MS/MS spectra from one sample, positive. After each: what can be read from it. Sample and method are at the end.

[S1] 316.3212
316.3210	100	precursor
106.0867	25
88.0763	18
57.0706	9	C4H9+
70.0658	8
71.0862	7	C5H11+
298.3100	5
85.1018	4	C6H13+
102.0919	2
218.2625	1
106.0504	1
79.0777	1
116.0708	1
272.2946	1
Ion formula C19H42NO2+; adduct and structure open. It comes off at 5.0 min.

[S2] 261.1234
136.0758	100	C8H10NO+ tyrosine immonium
70.0658	82	C4H8N+ pyrrolinium (proline/pyrrolidine immonium)
261.1238	41	precursor
98.0605	28	C5H8NO+
107.0496	27	C7H7O+ hydroxybenzyl
155.0816	15	C7H11N2O2+ (piece *C1N=C(O)C2CCCN2C1=O)
120.0810	15
233.1286	6	C13H17N2O2+
154.0737	6
147.0443	5	C9H7O2+
86.0971	5
218.1602	4
119.0495	4	C8H7O+
215.1176	3
cyclo(tyrosyl-prolyl), C14H16N2O3, [M+H]+, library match (level 2). SMILES O=C1C(Cc2ccc(O)cc2)N=C(O)C2CCCN12. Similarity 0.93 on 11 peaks. It comes off at 5.0 min.

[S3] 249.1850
249.1850	100	precursor
193.1224	98	C12H17O2+
57.0706	40	C4H9+
133.0650	27	C9H9O+
147.0801	13	C10H11O+
137.0599	13	C8H9O2+
109.1014	4
91.0546	3
193.1427	3
161.0959	3
95.0861	3
121.1007	3
69.0341	2
67.0547	2
Ion C16H25O2+, likely [M+H]+ of C16H24O2; structure open. It comes off at 5.1 min.
Chance of each structure for C16H24O2 [M+H]+: 3',5'-Bis(tert-butyl)-4'-hydroxyacetophenone, CC(=O)c1cc(C(C)(C)C)c(O)c(C(C)(C)C)c1 42% | 1-(3,5-dibutyl-4-hydroxyphenyl)ethanone, CCCCc1cc(C(C)=O)cc(CCCC)c1O 3% | something else 55%

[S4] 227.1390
86.0970	100	C5H12N+
227.1393	33	precursor
100.1126	19	C6H14N+
90.9772	17
86.0606	14	C4H8NO+
114.0917	12	C6H12NO+
218.7643	11
69.0707	10	C5H9+
83.0860	9	C6H11+
114.0552	8	C5H8NO2+
182.1539	8
57.0706	7	C4H9+
181.1335	7	C10H17N2O+
55.0549	6	C4H7+
Ion C11H19N2O3+, likely [M+H]+ of C11H18N2O3; structure open. It comes off at 5.1 min.
Chance of each structure for C11H18N2O3 [M+H]+: cyclo(L-Leu-L-4-Hyp), CC(C)CC1NC(=O)C2CC(O)CN2C1=O 15% | CC(C)CC1NC(=O)C2C(O)CCN2C1=O 11% | CCC(C)C1NC(=O)C2CC(O)CN2C1=O 6% | CCC(C)C1NC(=O)C2C(O)CCN2C1=O 4% | CC(C)CC1N=C(O)C2CCC(O)N2C1=O 3% | something else 61%

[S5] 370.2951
90.0555	100	C3H8NO2+
74.0971	59	C4H12N+
95.0860	21	C7H11+
83.0860	18	C6H11+
69.0705	17	C5H9+
81.0703	16	C6H9+
57.0706	16	C4H9+
97.1014	15	C7H13+
134.0449	14	C4H8NO4+
71.0862	13	C5H11+
299.2575	12
67.0549	12	C5H7+
99.0809	10	C6H11O+
109.1015	9	C8H13+
Ion formula C21H40NO4+; adduct and structure open. It comes off at 5.1 min.

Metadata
Sample origin: Bacillus subtilis
Treatment: asulam
Study: ChemProp2-Xenobiotic Metabolism
Keywords: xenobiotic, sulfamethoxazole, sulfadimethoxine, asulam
